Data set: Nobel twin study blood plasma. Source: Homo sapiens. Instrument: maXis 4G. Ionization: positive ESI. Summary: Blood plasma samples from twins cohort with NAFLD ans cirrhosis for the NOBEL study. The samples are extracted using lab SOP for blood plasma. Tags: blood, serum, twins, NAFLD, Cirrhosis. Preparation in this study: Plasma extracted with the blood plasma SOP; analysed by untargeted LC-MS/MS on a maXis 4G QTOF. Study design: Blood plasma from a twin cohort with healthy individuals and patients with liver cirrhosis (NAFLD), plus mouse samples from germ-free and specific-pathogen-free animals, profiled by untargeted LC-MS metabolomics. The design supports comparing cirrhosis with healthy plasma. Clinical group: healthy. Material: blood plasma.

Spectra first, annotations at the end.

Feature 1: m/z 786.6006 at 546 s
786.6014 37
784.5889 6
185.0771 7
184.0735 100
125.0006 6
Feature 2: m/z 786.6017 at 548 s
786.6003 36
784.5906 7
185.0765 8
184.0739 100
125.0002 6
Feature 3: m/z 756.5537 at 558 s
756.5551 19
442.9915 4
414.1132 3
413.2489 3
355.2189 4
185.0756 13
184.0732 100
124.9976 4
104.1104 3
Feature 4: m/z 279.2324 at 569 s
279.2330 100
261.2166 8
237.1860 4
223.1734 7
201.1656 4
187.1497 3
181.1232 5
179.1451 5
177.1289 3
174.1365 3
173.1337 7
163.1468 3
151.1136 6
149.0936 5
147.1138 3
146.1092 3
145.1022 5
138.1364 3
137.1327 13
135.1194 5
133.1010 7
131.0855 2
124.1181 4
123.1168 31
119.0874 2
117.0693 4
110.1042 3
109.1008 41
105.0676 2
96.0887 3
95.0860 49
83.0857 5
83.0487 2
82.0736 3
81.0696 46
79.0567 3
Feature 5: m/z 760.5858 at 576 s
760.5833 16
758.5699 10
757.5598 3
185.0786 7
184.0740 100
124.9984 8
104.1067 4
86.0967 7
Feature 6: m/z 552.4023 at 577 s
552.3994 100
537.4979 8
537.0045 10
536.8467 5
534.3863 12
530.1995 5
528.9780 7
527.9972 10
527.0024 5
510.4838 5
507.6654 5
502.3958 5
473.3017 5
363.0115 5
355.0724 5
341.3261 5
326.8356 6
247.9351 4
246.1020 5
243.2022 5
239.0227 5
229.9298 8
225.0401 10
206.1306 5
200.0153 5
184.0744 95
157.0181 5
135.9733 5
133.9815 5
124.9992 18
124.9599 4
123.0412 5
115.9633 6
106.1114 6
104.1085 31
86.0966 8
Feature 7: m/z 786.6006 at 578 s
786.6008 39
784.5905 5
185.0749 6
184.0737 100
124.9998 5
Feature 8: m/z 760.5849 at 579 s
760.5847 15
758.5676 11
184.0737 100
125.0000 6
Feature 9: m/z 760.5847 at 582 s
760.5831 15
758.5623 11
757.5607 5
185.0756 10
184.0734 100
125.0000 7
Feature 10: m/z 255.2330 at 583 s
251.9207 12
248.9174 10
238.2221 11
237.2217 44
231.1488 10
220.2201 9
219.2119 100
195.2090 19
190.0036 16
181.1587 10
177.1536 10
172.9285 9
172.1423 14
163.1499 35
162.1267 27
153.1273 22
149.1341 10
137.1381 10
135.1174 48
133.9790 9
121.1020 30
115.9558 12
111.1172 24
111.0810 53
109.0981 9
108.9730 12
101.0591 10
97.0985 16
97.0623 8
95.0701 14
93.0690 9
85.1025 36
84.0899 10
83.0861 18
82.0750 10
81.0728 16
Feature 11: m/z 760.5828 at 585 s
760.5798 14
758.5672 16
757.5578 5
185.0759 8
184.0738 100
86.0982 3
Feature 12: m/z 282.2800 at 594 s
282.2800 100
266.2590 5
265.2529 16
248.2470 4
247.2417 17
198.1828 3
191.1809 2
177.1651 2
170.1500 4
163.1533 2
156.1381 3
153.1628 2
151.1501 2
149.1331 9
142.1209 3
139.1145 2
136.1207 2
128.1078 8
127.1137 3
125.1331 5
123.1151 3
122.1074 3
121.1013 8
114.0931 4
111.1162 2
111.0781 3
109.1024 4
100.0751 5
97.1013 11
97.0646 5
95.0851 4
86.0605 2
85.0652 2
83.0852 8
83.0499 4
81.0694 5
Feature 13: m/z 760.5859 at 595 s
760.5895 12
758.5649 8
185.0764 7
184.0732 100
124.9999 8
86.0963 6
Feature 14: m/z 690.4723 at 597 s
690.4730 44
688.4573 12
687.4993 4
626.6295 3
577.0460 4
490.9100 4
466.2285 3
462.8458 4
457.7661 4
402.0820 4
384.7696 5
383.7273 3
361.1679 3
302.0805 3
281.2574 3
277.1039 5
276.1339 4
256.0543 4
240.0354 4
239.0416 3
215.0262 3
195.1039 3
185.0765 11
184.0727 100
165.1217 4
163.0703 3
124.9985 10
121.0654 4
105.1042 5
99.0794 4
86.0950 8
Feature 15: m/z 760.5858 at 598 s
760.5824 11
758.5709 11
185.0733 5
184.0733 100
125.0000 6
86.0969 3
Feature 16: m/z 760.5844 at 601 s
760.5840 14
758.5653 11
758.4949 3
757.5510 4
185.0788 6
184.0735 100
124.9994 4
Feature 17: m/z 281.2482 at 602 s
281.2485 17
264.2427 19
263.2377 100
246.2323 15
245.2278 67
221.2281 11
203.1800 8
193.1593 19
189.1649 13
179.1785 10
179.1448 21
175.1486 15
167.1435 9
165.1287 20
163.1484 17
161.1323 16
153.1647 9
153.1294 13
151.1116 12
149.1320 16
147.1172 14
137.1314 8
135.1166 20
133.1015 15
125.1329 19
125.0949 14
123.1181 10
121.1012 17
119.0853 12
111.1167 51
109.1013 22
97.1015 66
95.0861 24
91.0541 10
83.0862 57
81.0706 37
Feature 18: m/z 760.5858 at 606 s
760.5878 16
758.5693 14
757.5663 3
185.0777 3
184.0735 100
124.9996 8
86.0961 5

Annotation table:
1 (786.6006): Level 3: PC 36:2 | C44H84NO8P | [M+H]+.
Peaks: 125.0006 C2H6O4P+; 184.0735 C5H15NO4P+; 786.6014 precursor
2 (786.6017): Lipid: PC 36:2 (C44H84NO8P, [M+H]+).
Peaks: 125.0002 C2H6O4P+; 184.0739 C5H15NO4P+; 786.6003 precursor
3 (756.5537): PC 34:3, C42H78NO8P, [M+H]+; phosphatidylcholine by its class-specific fragments.
Peaks: 184.0732 C5H15NO4P+; 756.5551 precursor
4 (279.2324): Composition C18H31O2+; not identified further. Class: Fatty Acyls.
Peaks: 81.0696 C6H9+; 83.0487 C5H7O+; 83.0857 C6H11+; 95.0860 C7H11+; 109.1008 C8H13+; 117.0693 C9H9+; 123.1168 C9H15+; 131.0855 C10H11+; 133.1010 C10H13+; 137.1327 C10H17+; 145.1022 C11H13+; 181.1232 C11H17O2+ loss of C7H14; 237.1860 C15H25O2+ loss of C3H6; 279.2330 precursor
5 (760.5858): Lipid: PC 34:1 (C42H82NO8P, [M+H]+).
Peaks: 86.0967 C5H12N+; 104.1067 C5H14NO+; 184.0740 C5H15NO4P+; 760.5833 precursor
6 (552.4023): Lipid: LPC 20:0 (C28H58NO7P, [M+H]+).
Peaks: 86.0966 C5H12N+; 124.9992 C2H6O4P+; 184.0744 C5H15NO4P+; 552.3994 precursor
7 (786.6006): PC 36:2, C44H84NO8P, [M+H]+; phosphatidylcholine by its class-specific fragments.
Peaks: 124.9998 C2H6O4P+; 184.0737 C5H15NO4P+; 786.6008 precursor
8 (760.5849): Fragments are those of a phosphatidylcholine. Mass fits PC 34:1, C42H82NO8P, as [M+H]+.
Peaks: 125.0000 C2H6O4P+; 184.0737 C5H15NO4P+; 760.5847 precursor
9 (760.5847): [M+H]+ of PC 34:1, C42H82NO8P (rule-based lipid annotation).
Peaks: 125.0000 C2H6O4P+; 184.0734 C5H15NO4P+; 760.5831 precursor
10 (255.2330): Composition C16H31O2+; not identified further.
Peaks: 83.0861 C6H11+; 101.0591 C5H9O2+; 111.0810 C7H11O+; 111.1172 C8H15+; 121.1020 C9H13+; 135.1174 C10H15+; 153.1273 C10H17O+; 181.1587 C12H21O+ loss of C4H10O; 219.2119 C16H27+ loss of 2 H2O; 237.2217 C16H29O+ loss of H2O
11 (760.5828): Fragments are those of a phosphatidylcholine. Mass fits PC 34:1, C42H82NO8P, as [M+H]+.
Peaks: 184.0738 C5H15NO4P+; 760.5798 precursor
12 (282.2800): C18H36NO+; most likely C18H35NO as [M+H]+. No structure assigned. Class: Fatty Acyls.
Peaks: 81.0694 C6H9+; 83.0499 C5H7O+; 83.0852 C6H11+; 85.0652 C5H9O+; 86.0605 C4H8NO+; 95.0851 C7H11+; 97.0646 C6H9O+; 97.1013 C7H13+; 100.0751 C5H10NO+; 111.1162 C8H15+; 121.1013 C9H13+; 125.1331 C9H17+; 128.1078 C7H14NO+; 149.1331 C11H17+; 156.1381 C9H18NO+; 247.2417 C18H31+ loss of H2O + NH3; 265.2529 C18H33O+ loss of NH3; 282.2800 precursor
13 (760.5859): Lipid: PC 34:1 (C42H82NO8P, [M+H]+).
Peaks: 86.0963 C5H12N+; 124.9999 C2H6O4P+; 184.0732 C5H15NO4P+; 760.5895 precursor
14 (690.4723): Composition C36H69NO9P+; not identified further. Class: Glycerophospholipids.
Peaks: 184.0727 C5H15NO4P+; 277.1039 C8H22O8P+; 690.4730 precursor
15 (760.5858): Lipid: PC 34:1 (C42H82NO8P, [M+H]+).
Peaks: 125.0000 C2H6O4P+; 184.0733 C5H15NO4P+; 760.5824 precursor
16 (760.5844): [M+H]+ of PC 34:1, C42H82NO8P (rule-based lipid annotation).
Peaks: 124.9994 C2H6O4P+; 184.0735 C5H15NO4P+; 760.5840 precursor
17 (281.2482): C18H33O2+; most likely C18H32O2 as [M+H]+. No structure assigned. Class: Fatty Acyls.
Peaks: 81.0706 C6H9+; 83.0862 C6H11+; 91.0541 C7H7+; 95.0861 C7H11+; 97.1015 C7H13+; 109.1013 C8H13+; 111.1167 C8H15+; 119.0853 C9H11+; 121.1012 C9H13+; 125.1329 C9H17+; 133.1015 C10H13+; 135.1166 C10H15+; 147.1172 C11H15+; 149.1320 C11H17+; 151.1116 C10H15O+; 153.1647 C11H21+; 163.1484 C12H19+; 167.1435 C11H19O+; 193.1593 C13H21O+ loss of C5H12O; 203.1800 C15H23+ loss of C3H10O2; 245.2278 C18H29+ loss of 2 H2O; 263.2377 C18H31O+ loss of H2O; 281.2485 precursor
18 (760.5858): [M+H]+ of PC 34:1, C42H82NO8P (rule-based lipid annotation). Sum composition; the individual chains are not resolved.
Peaks: 86.0961 C5H12N+; 124.9996 C2H6O4P+; 184.0735 C5H15NO4P+; 760.5878 precursor
